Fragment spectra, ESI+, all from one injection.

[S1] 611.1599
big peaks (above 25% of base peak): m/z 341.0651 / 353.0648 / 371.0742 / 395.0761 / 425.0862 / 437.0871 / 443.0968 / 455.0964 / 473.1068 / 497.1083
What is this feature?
The ion is C27H31O16+. (p = 1.00). RT = 3.6 min

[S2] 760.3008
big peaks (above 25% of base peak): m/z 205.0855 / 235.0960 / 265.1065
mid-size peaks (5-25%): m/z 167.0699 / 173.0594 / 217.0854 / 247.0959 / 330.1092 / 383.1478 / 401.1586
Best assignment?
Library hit: Eleutheroside E; C34H46O18; [M+NH4]+; COc1cc(C2OCC3C(c4cc(OC)c(OC5OC(CO)C(O)C(O)C5O)c(OC)c4)OCC23)cc(OC)c1OC1OC(CO)C(O)C(O)C1O. Regioisomers cannot be ruled out by MS2. RT = 4.0 min

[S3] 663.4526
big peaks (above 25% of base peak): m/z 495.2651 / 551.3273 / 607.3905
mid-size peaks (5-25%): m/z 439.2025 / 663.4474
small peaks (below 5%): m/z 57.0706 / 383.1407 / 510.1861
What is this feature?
Putatively Tris(2,4-di-tert-butylphenyl)phosphate (C42H63O4P, [M+H]+): CC(C)(C)c1ccc(OP(=O)(Oc2ccc(C(C)(C)C)cc2C(C)(C)C)Oc2ccc(C(C)(C)C)cc2C(C)(C)C)c(C(C)(C)C)c1. RT = 8.4 min

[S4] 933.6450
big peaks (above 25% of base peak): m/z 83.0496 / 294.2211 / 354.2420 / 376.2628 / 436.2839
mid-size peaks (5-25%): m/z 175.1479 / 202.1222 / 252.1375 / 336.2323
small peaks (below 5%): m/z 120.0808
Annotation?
Not annotated. RT = 6.1 min

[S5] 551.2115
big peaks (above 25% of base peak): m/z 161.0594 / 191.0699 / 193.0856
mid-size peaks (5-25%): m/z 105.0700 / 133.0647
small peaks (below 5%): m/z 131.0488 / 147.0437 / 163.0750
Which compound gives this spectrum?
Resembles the [M+H-H2O]+ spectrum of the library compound (COc1ccc(C(OC2OC(CO)C(O)C(O)C2O)C(CO)Oc2ccc(C=CCO)cc2OC)cc1O, m/z 521.2017); the precursor differs by +CH2O. Ion formula C27H35O12+. The link is tentative. RT = 4.2 min

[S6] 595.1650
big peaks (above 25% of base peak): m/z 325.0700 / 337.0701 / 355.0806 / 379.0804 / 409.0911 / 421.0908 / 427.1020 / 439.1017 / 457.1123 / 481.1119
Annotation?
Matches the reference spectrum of Vicenin 2. Formula C27H30O15, ion [M+H]+, structure C1(CO)OC(c2c(O)c(C3OC(CO)C(O)C(O)C3O)c3oc(-c4ccc(O)cc4)cc(=O)c3c2O)C(O)C(O)C1O. Stereochemistry is not determined. RT = 3.8 min

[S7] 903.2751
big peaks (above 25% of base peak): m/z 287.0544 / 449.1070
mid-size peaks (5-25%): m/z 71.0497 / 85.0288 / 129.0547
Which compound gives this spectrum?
C39H50O24, [M+H]+, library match (level 2). SMILES CC1OC(OCC2OC(Oc3c(-c4ccc(O)cc4)oc4cc(OC5OC(CO)C(O)C(O)C5OC5OC(C)C(O)C(O)C5O)cc(O)c4c3=O)C(O)C(O)C2O)C(O)C(O)C1O A positional isomer or stereoisomer could give the same spectrum. Belongs to Phenylpropanoids and polyketides > Flavonoids. RT = 3.3 min

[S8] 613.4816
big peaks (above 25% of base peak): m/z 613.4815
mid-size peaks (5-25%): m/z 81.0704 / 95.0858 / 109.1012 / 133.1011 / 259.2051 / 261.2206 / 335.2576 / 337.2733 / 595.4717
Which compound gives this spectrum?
Likely formula C39H64O5 ([M+H]+, ion C39H65O5+). Class: Glycerolipids. (p = 0.98). RT = 8.3 min

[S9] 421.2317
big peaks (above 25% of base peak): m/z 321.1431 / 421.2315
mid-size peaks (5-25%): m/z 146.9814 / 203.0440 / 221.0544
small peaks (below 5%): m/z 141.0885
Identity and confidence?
Likely formula C18H39O7P ([M+Na]+, ion C18H39NaO7P+). (p = 1.00). RT = 8.2 min.
Chance of each structure for C18H39O7P [M+Na]+: Tri(butoxyethyl)phosphate, CCCCOCCOP(=O)(OCCOCCCC)OCCOCCCC, p=0.17; other, p=0.83

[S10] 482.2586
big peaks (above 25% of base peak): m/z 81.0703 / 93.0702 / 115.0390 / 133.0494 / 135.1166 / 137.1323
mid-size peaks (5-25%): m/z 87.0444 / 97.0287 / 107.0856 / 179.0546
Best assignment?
Likely formula C21H36O11 ([M+NH4]+, ion C21H40NO11+). (p = 0.99). RT = 4.1 min

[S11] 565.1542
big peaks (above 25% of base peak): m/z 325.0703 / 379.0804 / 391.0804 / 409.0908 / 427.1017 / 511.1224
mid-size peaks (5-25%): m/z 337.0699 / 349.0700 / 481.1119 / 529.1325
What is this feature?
Putatively Isoschaftoside (C26H28O14, [M+H]+): Oc1c(C2OCC(O)C(O)C2O)c(O)c(C2OC(CO)C(O)C(O)C2O)c2oc(-c3ccc(O)cc3)cc(=O)c12 The spectrum does not separate it from Schaftoside (O=c1cc(-c2ccc(O)cc2)oc2c(C3OCC(O)C(O)C3O)c(O)c(C3OC(CO)C(O)C(O)C3O)c(O)c12). RT = 3.7 min

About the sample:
Species: Sarcococca ruscifolia
MS platform: Orbitrap Fusion
This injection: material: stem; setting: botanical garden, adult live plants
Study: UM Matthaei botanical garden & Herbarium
Tags: Plant peptides
